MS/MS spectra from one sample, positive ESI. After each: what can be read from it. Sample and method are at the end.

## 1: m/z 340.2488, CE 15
strong (>30%): 282.1787 59.0732 323.2378 58.0654 [C3H8N+] 85.0288 [C4H5O2+]
medium (5-30%): 281.2270 231.1386 281.1752 [C16H25O4+ (C3H9N lost)] 213.1279 213.1643 [C16H21+] 305.2269 159.1173 [C12H15+] 60.0793 323.1660 198.1574 180.1469 86.0321 279.2112 95.0859 [C7H11+] 161.1328 [C12H17+] 179.1434 [C12H19O+] 144.1023 [C7H14NO2+]
ID: Fragments are those of a acylcarnitine. Mass fits CAR 12:2, C19H33NO4, as [M+H]+.

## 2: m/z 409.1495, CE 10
strong (>30%): 409.1495 [C20H25O9+ precursor]
medium (5-30%): 251.1278 [C14H19O4+] 367.1388 [C18H23O8+ (C2H2O lost)] 209.1172 [C12H17O3+]
weak (<5%): 269.1384 [C14H21O5+] 381.1545 [C19H25O8+ (CO lost)] 141.0182 [C6H5O4+] 215.1641 252.1311 368.1423 363.1442 [C19H23O7+ (CH2O2 lost)] 391.1387 [C20H23O8+ (H2O lost)] 385.9752
ID: Formula C20H24O9 ([M+H]+), rings plus double bonds: 9. No structure assigned.

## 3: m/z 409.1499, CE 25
strong (>30%): 209.1175 [C12H17O3+] 367.1392 [C18H23O8+ (C2H2O lost)] 409.1498 [C20H25O9+ precursor]
medium (5-30%): 251.1281 [C14H19O4+]
weak (<5%): 141.0185 [C6H5O4+] 85.0286
ID: The ion is best explained as C20H25O9+.

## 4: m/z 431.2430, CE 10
strong (>30%): 431.2429 [C25H35O6+ precursor]
medium (5-30%): 255.2107 [C19H27+]
weak (<5%): 408.2141 413.3048
ID: The ion is C25H35O6+. Confidence 0.92.

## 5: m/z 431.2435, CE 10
strong (>30%): 431.2434 [C25H35O6+ precursor]
medium (5-30%): 255.2112 [C19H27+]
weak (<5%): 390.1605 408.1709 408.2145
ID: The ion is C25H35O6+. Confidence 0.92.

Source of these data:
Organism listed for the study: Homo sapiens
Dataset: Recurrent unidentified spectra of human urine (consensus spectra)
